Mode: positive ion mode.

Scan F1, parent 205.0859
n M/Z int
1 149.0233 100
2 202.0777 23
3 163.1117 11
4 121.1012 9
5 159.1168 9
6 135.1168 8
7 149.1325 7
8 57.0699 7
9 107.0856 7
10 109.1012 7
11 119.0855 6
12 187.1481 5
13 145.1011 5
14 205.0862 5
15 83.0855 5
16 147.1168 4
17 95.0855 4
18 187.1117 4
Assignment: Ion formula C12H13O3+; adduct and structure open. (p = 0.97). RT 608 s.
Peak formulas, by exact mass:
  57.0699 C4H9+
  107.0856 C8H11+ loss of C4H2O3
  119.0855 C9H11+ loss of C3H2O3
  149.0233 C8H5O3+ loss of C4H8

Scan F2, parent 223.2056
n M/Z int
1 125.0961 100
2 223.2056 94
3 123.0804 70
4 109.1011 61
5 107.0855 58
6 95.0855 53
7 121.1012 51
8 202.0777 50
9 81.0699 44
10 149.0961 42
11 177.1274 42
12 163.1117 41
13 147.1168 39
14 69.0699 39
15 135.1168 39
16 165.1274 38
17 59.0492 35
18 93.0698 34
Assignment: Ion formula C15H27O+; adduct and structure open. (p = 1.00). RT 579 s.
Peak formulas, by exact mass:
  59.0492 C3H7O+
  69.0699 C5H9+
  81.0699 C6H9+
  93.0698 C7H9+
  95.0855 C7H11+
  107.0855 C8H11+
  109.1011 C8H13+
  135.1168 C10H15+ loss of C5H12O
  165.1274 C11H17O+ loss of C4H10
  223.2056 C15H27O+ precursor

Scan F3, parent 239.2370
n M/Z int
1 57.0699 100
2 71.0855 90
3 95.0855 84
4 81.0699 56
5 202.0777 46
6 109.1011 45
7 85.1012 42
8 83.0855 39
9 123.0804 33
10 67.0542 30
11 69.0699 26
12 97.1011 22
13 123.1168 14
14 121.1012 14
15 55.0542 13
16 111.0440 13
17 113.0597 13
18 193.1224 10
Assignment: Ion formula C16H31O+; adduct and structure open. Class: Fatty Acyls. (p = 1.00). RT 613 s.
Peak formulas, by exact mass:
  55.0542 C4H7+
  57.0699 C4H9+
  67.0542 C5H7+
  69.0699 C5H9+
  71.0855 C5H11+
  81.0699 C6H9+
  83.0855 C6H11+
  85.1012 C6H13+
  95.0855 C7H11+
  97.1011 C7H13+
  109.1011 C8H13+

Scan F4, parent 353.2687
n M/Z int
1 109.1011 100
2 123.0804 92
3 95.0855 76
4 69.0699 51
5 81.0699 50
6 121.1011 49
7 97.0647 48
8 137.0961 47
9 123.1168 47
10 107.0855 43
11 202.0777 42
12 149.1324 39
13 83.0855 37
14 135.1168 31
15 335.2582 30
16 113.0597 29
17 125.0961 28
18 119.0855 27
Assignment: Ion formula C21H37O4+; adduct and structure open. (p = 1.00). RT 572 s.
Peak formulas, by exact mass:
  69.0699 C5H9+
  81.0699 C6H9+
  83.0855 C6H11+
  95.0855 C7H11+
  97.0647 C6H9O+
  107.0855 C8H11+
  109.1011 C8H13+
  113.0597 C6H9O2+
  119.0855 C9H11+
  135.1168 C10H15+
  149.1324 C11H17+
  335.2582 C21H35O3+ loss of H2O

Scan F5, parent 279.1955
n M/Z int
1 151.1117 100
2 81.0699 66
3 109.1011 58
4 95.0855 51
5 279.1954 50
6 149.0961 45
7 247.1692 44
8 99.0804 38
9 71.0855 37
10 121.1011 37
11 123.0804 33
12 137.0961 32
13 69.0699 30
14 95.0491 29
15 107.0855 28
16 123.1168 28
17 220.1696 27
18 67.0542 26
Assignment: Ion formula C17H27O3+; adduct and structure open. (p = 0.99). RT 580 s.
Peak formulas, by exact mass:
  67.0542 C5H7+
  69.0699 C5H9+
  71.0855 C5H11+
  81.0699 C6H9+
  95.0491 C6H7O+
  95.0855 C7H11+
  99.0804 C6H11O+
  107.0855 C8H11+
  109.1011 C8H13+
  149.0961 C10H13O+
  151.1117 C10H15O+
  247.1692 C16H23O2+ loss of CH4O
  279.1954 C17H27O3+ precursor

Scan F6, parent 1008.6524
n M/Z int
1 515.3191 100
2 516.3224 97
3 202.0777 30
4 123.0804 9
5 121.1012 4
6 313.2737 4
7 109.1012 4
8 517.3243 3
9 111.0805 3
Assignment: Unassigned. RT 614 s.

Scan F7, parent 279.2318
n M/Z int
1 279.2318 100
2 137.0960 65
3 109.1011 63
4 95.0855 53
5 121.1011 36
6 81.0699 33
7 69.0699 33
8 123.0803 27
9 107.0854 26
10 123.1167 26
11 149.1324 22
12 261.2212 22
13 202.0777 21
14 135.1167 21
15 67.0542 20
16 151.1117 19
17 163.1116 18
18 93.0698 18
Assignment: Ion formula C18H31O2+; adduct and structure open. (p = 0.99). RT 592 s.
Peak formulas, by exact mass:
  67.0542 C5H7+
  69.0699 C5H9+
  81.0699 C6H9+
  93.0698 C7H9+
  95.0855 C7H11+
  107.0854 C8H11+
  109.1011 C8H13+
  135.1167 C10H15+
  149.1324 C11H17+
  151.1117 C10H15O+
  163.1116 C11H15O+
  261.2212 C18H29O+ loss of H2O
  279.2318 C18H31O2+ precursor

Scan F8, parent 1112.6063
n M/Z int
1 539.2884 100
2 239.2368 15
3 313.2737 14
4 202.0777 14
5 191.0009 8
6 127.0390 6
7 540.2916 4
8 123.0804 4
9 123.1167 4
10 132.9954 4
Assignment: No annotation. RT 591 s.

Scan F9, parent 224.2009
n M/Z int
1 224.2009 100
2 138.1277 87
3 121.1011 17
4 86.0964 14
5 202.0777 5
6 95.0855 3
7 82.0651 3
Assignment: Ion C14H26NO+, likely [M+H]+ of C14H25NO; structure open. (p = 0.86). RT 590 s.
Peak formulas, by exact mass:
  86.0964 C5H12N+
  138.1277 C9H16N+ loss of C5H10O
  224.2009 C14H26NO+ precursor

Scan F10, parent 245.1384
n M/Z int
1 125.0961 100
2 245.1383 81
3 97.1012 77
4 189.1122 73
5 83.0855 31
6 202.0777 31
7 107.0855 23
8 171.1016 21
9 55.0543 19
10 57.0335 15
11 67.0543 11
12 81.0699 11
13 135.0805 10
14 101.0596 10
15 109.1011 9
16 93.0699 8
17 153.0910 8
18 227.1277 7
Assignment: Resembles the [M+H]+ spectrum of Diethyl 2-methyl-3-oxosuccinate (CCOC(=O)C(=O)C(C)C(=O)OCC, m/z 203.0914); the precursor differs by +C3H6. That gives C12H20O5 ([M+H]+). Treat the relationship as a lead only. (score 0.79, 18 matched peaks). RT 603 s.
Peak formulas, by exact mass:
  55.0543 C4H7+
  57.0335 C3H5O+
  67.0543 C5H7+
  81.0699 C6H9+
  83.0855 C6H11+
  93.0699 C7H9+
  97.1012 C7H13+
  107.0855 C8H11+
  109.1011 C8H13+
  135.0805 C9H11O+
  153.0910 C9H13O2+ loss of C3H8O3
  171.1016 C9H15O3+ loss of C3H6O2
  189.1122 C9H17O4+ loss of C3H4O
  245.1383 C12H21O5+ precursor

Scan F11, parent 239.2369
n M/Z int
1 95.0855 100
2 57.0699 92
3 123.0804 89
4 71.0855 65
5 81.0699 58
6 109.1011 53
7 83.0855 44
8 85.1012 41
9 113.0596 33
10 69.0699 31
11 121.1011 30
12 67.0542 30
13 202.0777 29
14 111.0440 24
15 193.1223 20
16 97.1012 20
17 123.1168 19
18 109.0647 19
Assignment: Ion formula C16H31O+; adduct and structure open. (p = 1.00). RT 588 s.
Peak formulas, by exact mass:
  57.0699 C4H9+
  67.0542 C5H7+
  69.0699 C5H9+
  71.0855 C5H11+
  81.0699 C6H9+
  83.0855 C6H11+
  85.1012 C6H13+
  95.0855 C7H11+
  97.1012 C7H13+
  109.1011 C8H13+

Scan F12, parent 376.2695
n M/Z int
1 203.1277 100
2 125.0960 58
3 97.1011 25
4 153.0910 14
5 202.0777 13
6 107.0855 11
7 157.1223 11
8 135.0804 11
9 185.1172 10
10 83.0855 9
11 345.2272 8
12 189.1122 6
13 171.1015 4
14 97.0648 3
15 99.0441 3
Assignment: Ion C19H38NO6+, likely [M+NH4]+ of C19H34O6; structure open. Class: Fatty Acyls. (p = 0.78). RT 611 s.
Peak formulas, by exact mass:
  83.0855 C6H11+
  97.1011 C7H13+
  107.0855 C8H11+
  135.0804 C9H11O+
  153.0910 C9H13O2+
  157.1223 C9H17O2+
  185.1172 C10H17O3+
  189.1122 C9H17O4+
  203.1277 C10H19O4+
  345.2272 C18H33O6+ loss of CH5N

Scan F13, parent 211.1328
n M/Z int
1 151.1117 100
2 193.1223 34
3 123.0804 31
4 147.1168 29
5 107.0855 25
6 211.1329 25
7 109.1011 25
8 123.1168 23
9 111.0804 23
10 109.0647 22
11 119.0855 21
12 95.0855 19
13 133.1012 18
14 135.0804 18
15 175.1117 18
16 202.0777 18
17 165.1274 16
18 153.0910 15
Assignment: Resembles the [M+H]+ spectrum of Methyl jasmonate (CCC=CCC1C(=O)CCC1CC(=O)OC, m/z 225.1485); the precursor differs by -CH2. Formula C12H18O3, [M+H]+. The formula is firmer than the structure. RT 572 s.
Peak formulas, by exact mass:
  95.0855 C7H11+
  107.0855 C8H11+
  109.0647 C7H9O+
  109.1011 C8H13+
  111.0804 C7H11O+
  119.0855 C9H11+ loss of C3H8O3
  133.1012 C10H13+ loss of C2H6O3
  135.0804 C9H11O+ loss of C3H8O2
  147.1168 C11H15+ loss of CH2O2 + H2O
  151.1117 C10H15O+ loss of C2H4O2
  165.1274 C11H17O+ loss of CH2O2
  175.1117 C12H15O+ loss of 2 H2O
  193.1223 C12H17O2+ loss of H2O
  211.1329 C12H19O3+ precursor

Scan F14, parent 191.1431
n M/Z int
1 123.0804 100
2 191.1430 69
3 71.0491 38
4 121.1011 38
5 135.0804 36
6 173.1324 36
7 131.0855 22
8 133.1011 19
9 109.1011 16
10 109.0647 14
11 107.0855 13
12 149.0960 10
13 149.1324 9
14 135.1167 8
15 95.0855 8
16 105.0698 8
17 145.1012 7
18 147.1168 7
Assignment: Ion formula C13H19O+; adduct and structure open. (p = 1.00). RT 567 s.
Peak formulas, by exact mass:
  71.0491 C4H7O+
  95.0855 C7H11+ loss of C6H8O
  105.0698 C8H9+ loss of C5H10O
  107.0855 C8H11+ loss of C5H8O
  109.0647 C7H9O+ loss of C6H10
  109.1011 C8H13+ loss of C5H6O
  131.0855 C10H11+ loss of C3H8O
  133.1011 C10H13+ loss of C3H6O
  135.0804 C9H11O+ loss of C4H8
  135.1167 C10H15+ loss of C3H4O
  145.1012 C11H13+ loss of C2H6O
  147.1168 C11H15+ loss of C2H4O
  149.0960 C10H13O+ loss of C3H6
  149.1324 C11H17+ loss of C2H2O
  173.1324 C13H17+ loss of H2O
  191.1430 C13H19O+ precursor

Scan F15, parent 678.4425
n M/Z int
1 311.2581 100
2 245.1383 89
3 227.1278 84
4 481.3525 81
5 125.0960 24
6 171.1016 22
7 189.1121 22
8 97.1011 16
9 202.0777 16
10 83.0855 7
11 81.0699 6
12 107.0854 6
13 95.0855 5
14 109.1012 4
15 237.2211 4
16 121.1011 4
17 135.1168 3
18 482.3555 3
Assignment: Ion C34H64NO12+, likely [M+NH4]+ of C34H60O12; structure open. (p = 0.96). RT 613 s.
Peak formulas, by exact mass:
  81.0699 C6H9+
  83.0855 C6H11+
  95.0855 C7H11+
  97.1011 C7H13+
  107.0854 C8H11+
  109.1012 C8H13+
  171.1016 C9H15O3+
  189.1121 C9H17O4+
  227.1278 C12H19O4+
  237.2211 C16H29O+
  245.1383 C12H21O5+
  311.2581 C19H35O3+
  481.3525 C28H49O6+

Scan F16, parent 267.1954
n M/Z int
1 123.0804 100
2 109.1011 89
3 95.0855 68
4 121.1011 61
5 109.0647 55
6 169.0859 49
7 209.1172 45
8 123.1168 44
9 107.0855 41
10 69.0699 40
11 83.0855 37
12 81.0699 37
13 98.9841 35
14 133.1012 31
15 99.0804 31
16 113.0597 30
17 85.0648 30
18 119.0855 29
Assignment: Ion formula C16H27O3+; adduct and structure open. (p = 0.98). RT 600 s.
Peak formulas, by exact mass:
  69.0699 C5H9+
  81.0699 C6H9+
  83.0855 C6H11+
  85.0648 C5H9O+
  95.0855 C7H11+
  99.0804 C6H11O+
  107.0855 C8H11+
  109.0647 C7H9O+
  109.1011 C8H13+
  113.0597 C6H9O2+
  119.0855 C9H11+
  133.1012 C10H13+
  169.0859 C9H13O3+ loss of C7H14
  209.1172 C12H17O3+ loss of C4H10

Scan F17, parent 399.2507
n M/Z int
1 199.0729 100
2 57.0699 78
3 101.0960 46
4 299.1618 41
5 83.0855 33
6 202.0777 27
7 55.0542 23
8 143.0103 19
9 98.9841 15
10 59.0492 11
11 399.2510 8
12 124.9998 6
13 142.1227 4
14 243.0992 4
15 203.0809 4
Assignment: Best structure, with high confidence: Tri(butoxyethyl)phosphate, CCCCOCCOP(=O)(OCCOCCCC)OCCOCCCC (C18H39O7P, [M+H]+). Class: Organic phosphoric acids and derivatives. (p = 0.97). RT 600 s.
Ranked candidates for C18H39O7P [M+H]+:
  Tri(butoxyethyl)phosphate, CCCCOCCOP(=O)(OCCOCCCC)OCCOCCCC, p=97%
  none of these, p=3%
Peak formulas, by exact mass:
  55.0542 C4H7+
  57.0699 C4H9+
  59.0492 C3H7O+
  83.0855 C6H11+
  98.9841 H4O4P+
  101.0960 C6H13O+
  124.9998 C2H6O4P+
  143.0103 C2H8O5P+
  199.0729 C6H16O5P+
  299.1618 C12H28O6P+
  399.2510 C18H40O7P+ precursor

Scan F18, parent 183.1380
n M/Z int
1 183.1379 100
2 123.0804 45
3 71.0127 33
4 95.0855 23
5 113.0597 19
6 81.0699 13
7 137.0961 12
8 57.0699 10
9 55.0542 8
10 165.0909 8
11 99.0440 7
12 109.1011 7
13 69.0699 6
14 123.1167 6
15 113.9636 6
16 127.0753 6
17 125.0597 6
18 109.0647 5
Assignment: Ion formula C11H19O2+; adduct and structure open. (p = 0.96). RT 617 s.
Peak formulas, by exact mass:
  55.0542 C4H7+
  57.0699 C4H9+
  69.0699 C5H9+
  71.0127 C3H3O2+
  81.0699 C6H9+
  95.0855 C7H11+ loss of C4H8O2
  99.0440 C5H7O2+ loss of C6H12
  109.0647 C7H9O+ loss of C4H10O
  109.1011 C8H13+ loss of C3H6O2
  113.0597 C6H9O2+ loss of C5H10
  125.0597 C7H9O2+ loss of C4H10
  127.0753 C7H11O2+ loss of C4H8
  183.1379 C11H19O2+ precursor

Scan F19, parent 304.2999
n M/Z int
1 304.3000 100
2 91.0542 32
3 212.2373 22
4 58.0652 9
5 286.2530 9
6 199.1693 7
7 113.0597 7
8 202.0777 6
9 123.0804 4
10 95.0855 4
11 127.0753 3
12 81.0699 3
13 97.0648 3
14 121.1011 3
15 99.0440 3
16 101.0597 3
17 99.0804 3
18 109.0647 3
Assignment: Ion formula C21H38N+; adduct and structure open. Class: Benzene and substituted derivatives. (p = 0.99). RT 566 s.
Peak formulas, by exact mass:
  58.0652 C3H8N+
  81.0699 C6H9+
  91.0542 C7H7+
  95.0855 C7H11+
  212.2373 C14H30N+ loss of C7H8
  304.3000 C21H38N+ precursor

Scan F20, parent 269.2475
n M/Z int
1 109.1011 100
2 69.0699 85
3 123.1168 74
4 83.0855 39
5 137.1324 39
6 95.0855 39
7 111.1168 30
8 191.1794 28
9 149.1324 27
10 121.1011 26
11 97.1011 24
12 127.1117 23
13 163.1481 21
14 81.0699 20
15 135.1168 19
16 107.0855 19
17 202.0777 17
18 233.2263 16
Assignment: Ion C17H33O2+, likely [M+H]+ of C17H32O2; structure open. (p = 0.86). RT 609 s.
Ranked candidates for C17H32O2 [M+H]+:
  CC(O)CC1C(C)(O)CCC2C(C)(C)CCCC21C, p=16%
  none of these, p=84%
Peak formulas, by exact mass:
  69.0699 C5H9+
  81.0699 C6H9+
  83.0855 C6H11+
  95.0855 C7H11+
  97.1011 C7H13+
  107.0855 C8H11+
  109.1011 C8H13+
  111.1168 C8H15+
  127.1117 C8H15O+
  135.1168 C10H15+
  137.1324 C10H17+
  191.1794 C14H23+ loss of C3H10O2
  233.2263 C17H29+ loss of 2 H2O

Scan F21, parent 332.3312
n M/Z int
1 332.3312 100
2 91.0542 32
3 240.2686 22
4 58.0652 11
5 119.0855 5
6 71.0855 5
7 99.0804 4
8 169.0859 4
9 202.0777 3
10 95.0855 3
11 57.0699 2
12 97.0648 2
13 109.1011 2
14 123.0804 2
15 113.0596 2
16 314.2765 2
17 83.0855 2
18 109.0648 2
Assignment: Ion formula C23H42N+; adduct and structure open. Class: Benzene and substituted derivatives. (p = 1.00). RT 597 s.
Peak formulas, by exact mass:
  57.0699 C4H9+
  58.0652 C3H8N+
  71.0855 C5H11+
  83.0855 C6H11+
  91.0542 C7H7+
  95.0855 C7H11+
  109.1011 C8H13+
  119.0855 C9H11+
  240.2686 C16H34N+ loss of C7H8
  332.3312 C23H42N+ precursor

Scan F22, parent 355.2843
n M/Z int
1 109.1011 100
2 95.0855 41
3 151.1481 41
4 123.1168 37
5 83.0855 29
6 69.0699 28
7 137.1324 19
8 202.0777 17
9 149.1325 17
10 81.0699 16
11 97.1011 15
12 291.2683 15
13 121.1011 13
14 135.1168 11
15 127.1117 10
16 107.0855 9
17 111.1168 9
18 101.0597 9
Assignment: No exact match. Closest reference: MG 16:1 ([M+H-H2O]+ 311.2581), shifted by +44.0262 (+C2H4O). That gives C21H39O4+. Treat the relationship as a lead only. RT 599 s.
Peak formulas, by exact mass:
  69.0699 C5H9+
  81.0699 C6H9+
  83.0855 C6H11+
  95.0855 C7H11+
  97.1011 C7H13+
  101.0597 C5H9O2+
  107.0855 C8H11+
  109.1011 C8H13+
  111.1168 C8H15+
  127.1117 C8H15O+
  135.1168 C10H15+
  137.1324 C10H17+
  149.1325 C11H17+
  151.1481 C11H19+

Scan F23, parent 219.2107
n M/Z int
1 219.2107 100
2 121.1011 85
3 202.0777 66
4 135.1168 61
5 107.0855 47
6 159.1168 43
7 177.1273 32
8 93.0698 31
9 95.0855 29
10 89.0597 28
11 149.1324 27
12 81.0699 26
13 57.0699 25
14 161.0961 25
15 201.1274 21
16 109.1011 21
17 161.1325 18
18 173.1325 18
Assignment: Ion formula C16H27+; adduct and structure open. Possibly formed in the source. (p = 1.00). RT 582 s.
Peak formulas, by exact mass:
  57.0699 C4H9+
  81.0699 C6H9+
  93.0698 C7H9+
  95.0855 C7H11+
  107.0855 C8H11+
  109.1011 C8H13+
  135.1168 C10H15+ loss of C6H12
  149.1324 C11H17+ loss of C5H10
  161.1325 C12H17+ loss of C4H10
  219.2107 C16H27+ precursor

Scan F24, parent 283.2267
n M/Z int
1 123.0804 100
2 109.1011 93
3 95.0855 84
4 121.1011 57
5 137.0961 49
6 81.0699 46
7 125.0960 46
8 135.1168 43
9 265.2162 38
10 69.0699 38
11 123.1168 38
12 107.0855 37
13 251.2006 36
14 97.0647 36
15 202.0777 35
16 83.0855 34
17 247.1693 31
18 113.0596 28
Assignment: Ion formula C17H31O3+; adduct and structure open. (p = 0.99). RT 578 s.
Peak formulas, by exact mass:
  69.0699 C5H9+
  81.0699 C6H9+
  83.0855 C6H11+
  95.0855 C7H11+
  97.0647 C6H9O+
  107.0855 C8H11+
  109.1011 C8H13+
  113.0596 C6H9O2+
  135.1168 C10H15+
  251.2006 C16H27O2+ loss of CH4O
  265.2162 C17H29O2+ loss of H2O

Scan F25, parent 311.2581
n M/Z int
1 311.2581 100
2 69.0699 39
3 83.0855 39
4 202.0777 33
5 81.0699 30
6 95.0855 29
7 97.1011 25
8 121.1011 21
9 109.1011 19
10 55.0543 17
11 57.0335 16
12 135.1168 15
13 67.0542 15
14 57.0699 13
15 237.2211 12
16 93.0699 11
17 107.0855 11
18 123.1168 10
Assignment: Ion formula C19H35O3+; adduct and structure open. Class: Glycerolipids. (p = 1.00). RT 581 s.
Peak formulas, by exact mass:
  55.0543 C4H7+
  57.0335 C3H5O+
  57.0699 C4H9+
  67.0542 C5H7+
  69.0699 C5H9+
  81.0699 C6H9+
  83.0855 C6H11+
  93.0699 C7H9+
  95.0855 C7H11+
  97.1011 C7H13+
  107.0855 C8H11+
  109.1011 C8H13+
  135.1168 C10H15+
  237.2211 C16H29O+ loss of C3H6O2
  311.2581 C19H35O3+ precursor

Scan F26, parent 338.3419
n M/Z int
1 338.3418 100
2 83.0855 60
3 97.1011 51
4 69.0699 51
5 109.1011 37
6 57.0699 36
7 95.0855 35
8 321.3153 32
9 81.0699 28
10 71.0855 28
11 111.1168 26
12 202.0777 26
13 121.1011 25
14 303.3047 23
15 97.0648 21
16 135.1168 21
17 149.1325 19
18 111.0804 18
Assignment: Ion C22H44NO+, likely [M+H]+ of C22H43NO; structure open. (p = 1.00). RT 602 s.
Peak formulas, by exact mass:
  57.0699 C4H9+
  69.0699 C5H9+
  71.0855 C5H11+
  81.0699 C6H9+
  83.0855 C6H11+
  95.0855 C7H11+
  97.0648 C6H9O+
  97.1011 C7H13+
  109.1011 C8H13+
  111.0804 C7H11O+
  111.1168 C8H15+
  135.1168 C10H15+
  149.1325 C11H17+
  303.3047 C22H39+ loss of H2O + NH3
  321.3153 C22H41O+ loss of NH3
  338.3418 C22H44NO+ precursor

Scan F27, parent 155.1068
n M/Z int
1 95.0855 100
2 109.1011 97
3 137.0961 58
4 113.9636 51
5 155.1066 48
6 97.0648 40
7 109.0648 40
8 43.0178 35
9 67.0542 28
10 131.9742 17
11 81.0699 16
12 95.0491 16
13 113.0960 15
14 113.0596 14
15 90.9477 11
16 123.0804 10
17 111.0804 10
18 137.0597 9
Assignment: Ion C9H15O2+, likely [M+H]+ of C9H14O2; structure open. (p = 0.88). RT 571 s.
Ranked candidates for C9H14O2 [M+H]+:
  5-pentyl-3H-furan-2-one, CCCCCC1=CCC(=O)O1, p=14%
  none of these, p=86%
Peak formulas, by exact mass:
  43.0178 C2H3O+
  67.0542 C5H7+ loss of C4H8O2
  81.0699 C6H9+ loss of C3H6O2
  95.0491 C6H7O+ loss of C3H8O
  95.0855 C7H11+ loss of C2H4O2
  97.0648 C6H9O+ loss of C3H6O
  109.0648 C7H9O+ loss of C2H6O
  109.1011 C8H13+ loss of CH2O2
  111.0804 C7H11O+ loss of C2H4O
  113.0596 C6H9O2+ loss of C3H6
  113.0960 C7H13O+ loss of C2H2O
  155.1066 C9H15O2+ precursor

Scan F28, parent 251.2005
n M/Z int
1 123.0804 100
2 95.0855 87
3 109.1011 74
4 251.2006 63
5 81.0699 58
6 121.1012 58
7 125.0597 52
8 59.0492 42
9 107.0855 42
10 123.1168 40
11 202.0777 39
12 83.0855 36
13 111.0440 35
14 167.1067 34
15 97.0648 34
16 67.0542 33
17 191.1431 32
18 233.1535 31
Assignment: Ion C16H27O2+, likely [M+H]+ of C16H26O2; structure open. (p = 0.95). RT 571 s.
Peak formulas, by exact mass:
  59.0492 C3H7O+
  67.0542 C5H7+
  81.0699 C6H9+
  83.0855 C6H11+
  95.0855 C7H11+
  97.0648 C6H9O+
  107.0855 C8H11+
  109.1011 C8H13+
  111.0440 C6H7O2+
  125.0597 C7H9O2+
  167.1067 C10H15O2+ loss of C6H12
  191.1431 C13H19O+ loss of C3H8O
  251.2006 C16H27O2+ precursor

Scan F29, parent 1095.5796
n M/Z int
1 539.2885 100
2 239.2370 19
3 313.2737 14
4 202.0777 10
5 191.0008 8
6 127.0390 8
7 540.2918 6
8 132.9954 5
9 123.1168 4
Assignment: Unassigned. RT 589 s.

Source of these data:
Source given for the study: environmental samples
Preparation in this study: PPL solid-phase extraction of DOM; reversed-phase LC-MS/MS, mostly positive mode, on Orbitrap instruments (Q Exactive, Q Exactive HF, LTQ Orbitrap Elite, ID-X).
Extract: PPL solid-phase extraction
Method: laboratory 19
Material: algae extract
Dataset: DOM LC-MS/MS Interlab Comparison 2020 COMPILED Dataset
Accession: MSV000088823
